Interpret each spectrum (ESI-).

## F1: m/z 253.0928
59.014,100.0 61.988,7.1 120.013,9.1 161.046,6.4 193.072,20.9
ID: The ion is C9H17O8-. Energy setting: 27.5.
Annotated peaks: 193.072 C7H13O6- (C2H4O2 lost) | 161.046 C6H9O5- (C3H8O3 lost) | 59.014 C2H3O2-

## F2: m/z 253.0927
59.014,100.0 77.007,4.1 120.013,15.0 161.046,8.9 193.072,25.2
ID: The ion is C9H17O8-. Energy setting: 27.5.
Annotated peaks: 193.072 C7H13O6- (C2H4O2 lost) | 161.046 C6H9O5- (C3H8O3 lost) | 59.014 C2H3O2-

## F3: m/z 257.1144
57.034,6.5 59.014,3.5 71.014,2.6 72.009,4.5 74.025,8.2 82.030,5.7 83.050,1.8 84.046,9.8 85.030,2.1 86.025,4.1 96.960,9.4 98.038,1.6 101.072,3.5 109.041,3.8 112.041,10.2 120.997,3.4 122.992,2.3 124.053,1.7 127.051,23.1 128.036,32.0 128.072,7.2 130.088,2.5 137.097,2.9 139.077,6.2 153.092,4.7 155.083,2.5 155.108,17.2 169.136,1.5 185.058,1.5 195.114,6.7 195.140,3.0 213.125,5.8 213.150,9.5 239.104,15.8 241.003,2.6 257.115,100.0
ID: C11H17N2O5-; most likely C11H18N2O5 as [M-H]-. No structure assigned. Likely class: Carboxylic acids and derivatives. Energy setting: 27.5.
Annotated peaks: 257.115 C11H17N2O5- (precursor) | 239.104 C11H15N2O4- (H2O lost) | 213.125 C10H17N2O3- (CO2 lost) | 195.114 C10H15N2O2- (CH2O3 lost) | 185.058 C7H9N2O4- (C4H8O lost) | 169.136 C9H17N2O- (C2O4 lost) | 155.108 C9H15O2- | 155.083 C7H11N2O2- | 153.092 C9H13O2- | 139.077 C8H11O2- | 137.097 C9H13O- | 130.088 C6H12NO2- | 128.072 C6H10NO2- | 128.036 C5H6NO3- | 127.051 C5H7N2O2- | 112.041 C5H6NO2- | 109.041 C5H5N2O- | 101.072 C4H9N2O- | 86.025 C3H4NO2- | 85.030 C4H5O2- | 84.046 C4H6NO- | 83.050 C5H7O- | 82.030 C4H4NO- | 74.025 C2H4NO2- | 72.009 C2H2NO2- | 71.014 C3H3O2- | 59.014 C2H3O2- | 57.034 C3H5O-

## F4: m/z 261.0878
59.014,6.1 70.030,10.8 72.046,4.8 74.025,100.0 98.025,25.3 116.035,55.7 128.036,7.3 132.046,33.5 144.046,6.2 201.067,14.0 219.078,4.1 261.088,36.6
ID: The ion is C13H13N2O4-. Energy setting: 27.5.
Annotated peaks: 261.088 C13H13N2O4- (precursor) | 219.078 C11H11N2O3- (C2H2O lost) | 201.067 C11H9N2O2- (C2H4O2 lost) | 144.046 C9H6NO- | 132.046 C8H6NO- | 128.036 C5H6NO3- | 116.035 C4H6NO3- | 98.025 C4H4NO2- | 74.025 C2H4NO2- | 72.046 C3H6NO- | 70.030 C3H4NO- | 59.014 C2H3O2-

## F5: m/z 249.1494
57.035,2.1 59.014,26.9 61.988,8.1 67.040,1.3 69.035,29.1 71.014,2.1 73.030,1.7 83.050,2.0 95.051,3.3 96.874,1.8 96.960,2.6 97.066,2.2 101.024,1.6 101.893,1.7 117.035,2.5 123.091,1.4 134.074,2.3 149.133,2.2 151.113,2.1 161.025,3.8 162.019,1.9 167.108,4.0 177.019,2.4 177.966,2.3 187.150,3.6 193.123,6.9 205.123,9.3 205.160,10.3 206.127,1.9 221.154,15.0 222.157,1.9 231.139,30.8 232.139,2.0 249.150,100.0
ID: The ion is C15H21O3-. Likely class: Fatty Acyls. Energy setting: 27.5.
Annotated peaks: 249.150 C15H21O3- (precursor) | 231.139 C15H19O2- (H2O lost) | 221.154 C14H21O2- (CO lost) | 205.160 C14H21O- (CO2 lost) | 205.123 C13H17O2- (C2H4O lost) | 193.123 C12H17O2- (C3H4O lost) | 187.150 C14H19- (CH2O3 lost) | 167.108 C10H15O2- (C5H6O lost) | 151.113 C10H15O- (C5H6O2 lost) | 149.133 C11H17- | 117.035 C8H5O- | 101.024 C4H5O3- | 97.066 C6H9O- | 95.051 C6H7O- | 83.050 C5H7O- | 73.030 C3H5O2- | 71.014 C3H3O2- | 69.035 C4H5O- | 59.014 C2H3O2- | 57.035 C3H5O-

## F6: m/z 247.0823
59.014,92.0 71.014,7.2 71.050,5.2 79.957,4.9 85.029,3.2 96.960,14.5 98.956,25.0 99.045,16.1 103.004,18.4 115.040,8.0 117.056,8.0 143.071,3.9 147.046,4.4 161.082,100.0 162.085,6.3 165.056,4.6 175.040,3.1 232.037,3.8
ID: C10H15O7-; most likely C10H16O7 as [M-H]-. No structure assigned. Energy setting: 27.5.
Annotated peaks: 165.056 C9H9O3- (CH6O4 lost) | 161.082 C7H13O4- (C3H2O3 lost) | 147.046 C9H7O2- | 117.056 C5H9O3- | 115.040 C5H7O3- | 103.004 C3H3O4- | 99.045 C5H7O2- | 71.050 C4H7O- | 71.014 C3H3O2- | 59.014 C2H3O2-

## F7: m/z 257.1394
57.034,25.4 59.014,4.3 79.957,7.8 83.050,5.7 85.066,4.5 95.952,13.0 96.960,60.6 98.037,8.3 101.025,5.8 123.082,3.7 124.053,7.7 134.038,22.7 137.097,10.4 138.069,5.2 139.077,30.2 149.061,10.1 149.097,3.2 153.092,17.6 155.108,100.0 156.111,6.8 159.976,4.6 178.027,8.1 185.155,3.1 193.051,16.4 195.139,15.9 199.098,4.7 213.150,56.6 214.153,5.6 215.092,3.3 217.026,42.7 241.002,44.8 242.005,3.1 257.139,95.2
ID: C13H21O5-; most likely C13H22O5 as [M-H]-. No structure assigned. Energy setting: 27.5.
Annotated peaks: 257.139 C13H21O5- (precursor) | 213.150 C12H21O3- (CO2 lost) | 199.098 C10H15O4- (C3H6O lost) | 195.139 C12H19O2- (CH2O3 lost) | 155.108 C9H15O2- | 153.092 C9H13O2- | 139.077 C8H11O2- | 137.097 C9H13O- | 134.038 C8H6O2-• | 101.025 C4H5O3- | 85.066 C5H9O- | 83.050 C5H7O- | 59.014 C2H3O2- | 57.034 C3H5O-

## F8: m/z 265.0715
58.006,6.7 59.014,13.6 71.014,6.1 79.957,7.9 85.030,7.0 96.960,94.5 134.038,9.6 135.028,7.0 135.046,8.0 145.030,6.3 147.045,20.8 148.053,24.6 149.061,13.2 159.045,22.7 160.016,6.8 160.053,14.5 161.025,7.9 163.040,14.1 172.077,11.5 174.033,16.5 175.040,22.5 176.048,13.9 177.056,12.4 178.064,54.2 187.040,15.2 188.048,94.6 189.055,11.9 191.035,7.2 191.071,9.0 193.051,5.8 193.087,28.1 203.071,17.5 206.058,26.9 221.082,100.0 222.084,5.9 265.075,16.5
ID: C13H13O6-; most likely C13H14O6 as [M-H]-. No structure assigned. Energy setting: 27.5.
Annotated peaks: 265.075 C13H13O6- (precursor) | 221.082 C12H13O4- (CO2 lost) | 206.058 C11H10O4-• | 203.071 C12H11O3- (CH2O3 lost) | 193.087 C11H13O3- (C2O3 lost) | 193.051 C10H9O4- (C3H4O2 lost) | 191.071 C11H11O3- (C2H2O3 lost) | 191.035 C10H7O4- (C3H6O2 lost) | 188.048 C11H8O3-• | 187.040 C11H7O3- (C2H6O3 lost) | 178.064 C10H10O3-• | 177.056 C10H9O3- (C3H4O3 lost) | 176.048 C10H8O3-• | 175.040 C10H7O3- (C3H6O3 lost) | 174.033 C10H6O3-• | 163.040 C9H7O3- | 161.025 C9H5O3- | 160.053 C10H8O2-• | 159.045 C10H7O2- | 149.061 C9H9O2- | 148.053 C9H8O2-• | 147.045 C9H7O2- | 145.030 C9H5O2- | 135.046 C8H7O2- | 85.030 C4H5O2- | 71.014 C3H3O2- | 59.014 C2H3O2-

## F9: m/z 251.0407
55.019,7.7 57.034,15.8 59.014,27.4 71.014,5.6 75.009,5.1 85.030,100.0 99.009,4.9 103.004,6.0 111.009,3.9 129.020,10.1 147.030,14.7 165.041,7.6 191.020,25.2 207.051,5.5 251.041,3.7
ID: Formula only (level 4): ion C8H11O9-; adduct uncertain. Energy setting: 27.5.
Annotated peaks: 251.041 C8H11O9- (precursor) | 207.051 C7H11O7- (CO2 lost) | 191.020 C6H7O7- (C2H4O2 lost) | 165.041 C5H9O6- (C3H2O3 lost) | 147.030 C5H7O5- | 129.020 C5H5O4- | 103.004 C3H3O4- | 99.009 C4H3O3- | 85.030 C4H5O2- | 75.009 C2H3O3- | 71.014 C3H3O2- | 59.014 C2H3O2- | 57.034 C3H5O- | 55.019 C3H3O-

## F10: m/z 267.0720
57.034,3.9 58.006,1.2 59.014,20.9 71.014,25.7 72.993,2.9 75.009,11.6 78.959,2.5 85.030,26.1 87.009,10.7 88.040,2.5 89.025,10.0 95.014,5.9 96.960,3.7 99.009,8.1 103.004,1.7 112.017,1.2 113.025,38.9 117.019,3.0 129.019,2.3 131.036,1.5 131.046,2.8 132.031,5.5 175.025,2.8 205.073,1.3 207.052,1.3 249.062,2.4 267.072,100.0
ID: C9H15O9-; most likely C9H16O9 as [M-H]-. No structure assigned. Energy setting: 27.5.
Candidates for C9H16O9 [M-H]-, with the chance of each: O=C(O)C1OC(OCC(O)CO)C(O)C(O)C1O (in silico) 0.06 | O=C(O)C1OC(C(O)C(O)CO)C(O)C(O)C1O 0.05 | O=C(O)C1OC(OC(CO)CO)C(O)C(O)C1O (in silico) 0.04 | not listed 0.85
Annotated peaks: 267.072 C9H15O9- (precursor) | 249.062 C9H13O8- (H2O lost) | 175.025 C6H7O6- (C3H8O3 lost) | 129.019 C5H5O4- | 117.019 C4H5O4- | 113.025 C5H5O3- | 103.004 C3H3O4- | 99.009 C4H3O3- | 95.014 C5H3O2- | 89.025 C3H5O3- | 87.009 C3H3O3- | 85.030 C4H5O2- | 75.009 C2H3O3- | 72.993 C2HO3- | 71.014 C3H3O2- | 59.014 C2H3O2- | 57.034 C3H5O-

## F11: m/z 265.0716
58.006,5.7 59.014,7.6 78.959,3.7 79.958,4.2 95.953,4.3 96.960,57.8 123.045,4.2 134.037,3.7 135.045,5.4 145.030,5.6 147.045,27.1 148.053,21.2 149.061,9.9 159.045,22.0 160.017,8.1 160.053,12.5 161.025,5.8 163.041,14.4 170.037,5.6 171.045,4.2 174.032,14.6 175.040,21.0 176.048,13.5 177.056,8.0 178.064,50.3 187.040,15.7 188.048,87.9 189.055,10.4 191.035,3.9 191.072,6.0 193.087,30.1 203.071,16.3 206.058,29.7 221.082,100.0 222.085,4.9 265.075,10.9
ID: C13H13O6-; most likely C13H14O6 as [M-H]-. No structure assigned. Energy setting: 27.5.
Annotated peaks: 221.082 C12H13O4- (CO2 lost) | 206.058 C11H10O4-• | 203.071 C12H11O3- (CH2O3 lost) | 193.087 C11H13O3- (C2O3 lost) | 191.072 C11H11O3- (C2H2O3 lost) | 188.048 C11H8O3-• | 187.040 C11H7O3- (C2H6O3 lost) | 178.064 C10H10O3-• | 177.056 C10H9O3- (C3H4O3 lost) | 176.048 C10H8O3-• | 175.040 C10H7O3- (C3H6O3 lost) | 174.032 C10H6O3-• | 171.045 C11H7O2- (C2H6O4 lost) | 163.041 C9H7O3- | 161.025 C9H5O3- | 160.053 C10H8O2-• | 159.045 C10H7O2- | 149.061 C9H9O2- | 148.053 C9H8O2-• | 147.045 C9H7O2- | 145.030 C9H5O2- | 135.045 C8H7O2- | 123.045 C7H7O2- | 59.014 C2H3O2-

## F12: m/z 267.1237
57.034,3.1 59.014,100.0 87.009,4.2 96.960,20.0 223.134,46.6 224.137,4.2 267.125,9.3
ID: C14H19O5-; most likely C14H20O5 as [M-H]-. No structure assigned. Energy setting: 27.5.
Annotated peaks: 267.125 C14H19O5- (precursor) | 223.134 C13H19O3- (CO2 lost) | 87.009 C3H3O3- | 59.014 C2H3O2-

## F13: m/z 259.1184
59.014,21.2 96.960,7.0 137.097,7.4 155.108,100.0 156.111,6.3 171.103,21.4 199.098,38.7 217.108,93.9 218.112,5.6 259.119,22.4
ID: The ion is C12H19O6-. Energy setting: 27.5.
Annotated peaks: 259.119 C12H19O6- (precursor) | 217.108 C10H17O5- (C2H2O lost) | 199.098 C10H15O4- (C2H4O2 lost) | 171.103 C9H15O3- (C3H4O3 lost) | 155.108 C9H15O2- | 137.097 C9H13O- | 59.014 C2H3O2-

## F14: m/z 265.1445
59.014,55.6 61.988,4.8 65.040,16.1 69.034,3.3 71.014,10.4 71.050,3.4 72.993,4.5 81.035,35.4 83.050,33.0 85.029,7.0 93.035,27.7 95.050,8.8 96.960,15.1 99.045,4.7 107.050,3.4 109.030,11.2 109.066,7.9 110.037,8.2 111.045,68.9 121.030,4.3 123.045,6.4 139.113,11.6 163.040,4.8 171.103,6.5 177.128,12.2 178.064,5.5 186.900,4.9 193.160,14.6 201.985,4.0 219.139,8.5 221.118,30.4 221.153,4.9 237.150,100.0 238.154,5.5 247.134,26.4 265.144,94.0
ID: The ion is C15H21O4-. Energy setting: 27.5.
Annotated peaks: 265.144 C15H21O4- (precursor) | 247.134 C15H19O3- (H2O lost) | 237.150 C14H21O3- (CO lost) | 221.118 C13H17O3- (C2H4O lost) | 219.139 C14H19O2- (CH2O2 lost) | 193.160 C13H21O- (C2O3 lost) | 177.128 C12H17O- (C3H4O3 lost) | 171.103 C9H15O3- (C6H6O lost) | 163.040 C9H7O3- | 139.113 C9H15O- | 123.045 C7H7O2- | 121.030 C7H5O2- | 111.045 C6H7O2- | 109.066 C7H9O- | 109.030 C6H5O2- | 99.045 C5H7O2- | 95.050 C6H7O- | 93.035 C6H5O- | 85.029 C4H5O2- | 83.050 C5H7O- | 81.035 C5H5O- | 72.993 C2HO3- | 71.014 C3H3O2- | 65.040 C5H5- | 59.014 C2H3O2-

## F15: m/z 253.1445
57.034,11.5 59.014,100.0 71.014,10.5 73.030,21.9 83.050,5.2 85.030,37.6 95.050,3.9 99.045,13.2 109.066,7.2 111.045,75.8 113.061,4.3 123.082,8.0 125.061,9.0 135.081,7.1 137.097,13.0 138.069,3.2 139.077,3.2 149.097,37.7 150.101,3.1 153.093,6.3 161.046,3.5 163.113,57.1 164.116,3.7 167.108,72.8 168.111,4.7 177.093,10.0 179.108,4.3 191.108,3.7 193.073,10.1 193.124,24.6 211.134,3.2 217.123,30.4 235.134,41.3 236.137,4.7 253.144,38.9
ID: The ion is C14H21O4-. Energy setting: 27.5.
Annotated peaks: 253.144 C14H21O4- (precursor) | 235.134 C14H19O3- (H2O lost) | 217.123 C14H17O2- (2 H2O lost) | 193.124 C12H17O2- (C2H4O2 lost) | 179.108 C11H15O2- (C3H6O2 lost) | 177.093 C11H13O2- (C3H8O2 lost) | 167.108 C10H15O2- (C4H6O2 lost) | 163.113 C11H15O- (C3H6O3 lost) | 153.093 C9H13O2- | 149.097 C10H13O- | 137.097 C9H13O- | 135.081 C9H11O- | 125.061 C7H9O2- | 123.082 C8H11O- | 113.061 C6H9O2- | 111.045 C6H7O2- | 109.066 C7H9O- | 99.045 C5H7O2- | 85.030 C4H5O2- | 83.050 C5H7O- | 73.030 C3H5O2- | 71.014 C3H3O2- | 59.014 C2H3O2- | 57.034 C3H5O-

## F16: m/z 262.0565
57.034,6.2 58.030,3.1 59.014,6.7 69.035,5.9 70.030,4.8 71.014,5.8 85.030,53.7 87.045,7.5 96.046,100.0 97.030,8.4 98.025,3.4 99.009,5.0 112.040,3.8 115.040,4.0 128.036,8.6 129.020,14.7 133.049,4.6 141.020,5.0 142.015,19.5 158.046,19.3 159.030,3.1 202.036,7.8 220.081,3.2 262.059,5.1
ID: C9H12NO8-; most likely C9H13NO8 as [M-H]-. No structure assigned. Energy setting: 27.5.
Candidates for C9H13NO8 [M-H]-, with the chance of each: Ascorbalamic acid, O=C(O)C1CC(O)(C2(O)OCC(O)C2O)C(=O)N1 0.27 | O=C1NC(=O)C(C2OC(CO)C(O)C(O)C2O)O1 0.05 | not listed 0.68
Annotated peaks: 262.059 C9H12NO8- (precursor) | 202.036 C7H8NO6- (C2H4O2 lost) | 158.046 C6H8NO4- | 142.015 C5H4NO4- | 141.020 C6H5O4- | 129.020 C5H5O4- | 128.036 C5H6NO3- | 115.040 C5H7O3- | 99.009 C4H3O3- | 97.030 C5H5O2- | 96.046 C5H6NO- | 87.045 C4H7O2- | 85.030 C4H5O2- | 71.014 C3H3O2- | 70.030 C3H4NO- | 69.035 C4H5O- | 59.014 C2H3O2- | 57.034 C3H5O-

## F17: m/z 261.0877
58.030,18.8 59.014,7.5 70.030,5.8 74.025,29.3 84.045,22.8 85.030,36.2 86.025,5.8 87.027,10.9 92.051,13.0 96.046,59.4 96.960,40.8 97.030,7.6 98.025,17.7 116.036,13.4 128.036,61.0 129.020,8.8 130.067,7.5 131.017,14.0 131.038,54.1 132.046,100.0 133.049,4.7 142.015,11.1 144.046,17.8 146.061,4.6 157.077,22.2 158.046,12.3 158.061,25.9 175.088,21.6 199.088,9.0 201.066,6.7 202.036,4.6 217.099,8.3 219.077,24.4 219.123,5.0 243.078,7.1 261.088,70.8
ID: The ion is C13H13N2O4-. Likely class: Carboxylic acids and derivatives. Energy setting: 27.5.
Annotated peaks: 261.088 C13H13N2O4- (precursor) | 243.078 C13H11N2O3- (H2O lost) | 219.077 C11H11N2O3- (C2H2O lost) | 217.099 C12H13N2O2- (CO2 lost) | 201.066 C11H9N2O2- (C2H4O2 lost) | 199.088 C12H11N2O- (CH2O3 lost) | 175.088 C10H11N2O- (C3H2O3 lost) | 158.061 C10H8NO- | 158.046 C6H8NO4- | 157.077 C10H9N2- | 146.061 C9H8NO- | 144.046 C9H6NO- | 142.015 C5H4NO4- | 132.046 C8H6NO- | 131.038 C8H5NO-• | 130.067 C9H8N- | 129.020 C5H5O4- | 128.036 C5H6NO3- | 116.036 C4H6NO3- | 98.025 C4H4NO2- | 97.030 C5H5O2- | 96.046 C5H6NO- | 92.051 C6H6N- | 86.025 C3H4NO2- | 85.030 C4H5O2- | 84.045 C4H6NO- | 74.025 C2H4NO2- | 70.030 C3H4NO- | 59.014 C2H3O2- | 58.030 C2H4NO-

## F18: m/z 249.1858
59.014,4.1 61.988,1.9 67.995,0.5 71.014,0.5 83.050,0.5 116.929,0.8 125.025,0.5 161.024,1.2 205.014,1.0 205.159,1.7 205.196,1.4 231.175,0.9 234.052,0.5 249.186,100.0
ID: The ion is C16H25O2-. Energy setting: 27.5.
Annotated peaks: 249.186 C16H25O2- (precursor) | 231.175 C16H23O- (H2O lost) | 205.196 C15H25- (CO2 lost) | 205.159 C14H21O- (C2H4O lost) | 83.050 C5H7O- | 71.014 C3H3O2- | 59.014 C2H3O2-

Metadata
Species named by the depositors: Pithecellobium dulce
Mass spectrometer: Q Exactive
Study: Reference metabolome of Pithecellobium dulce, several tissues, redundant spectra removed
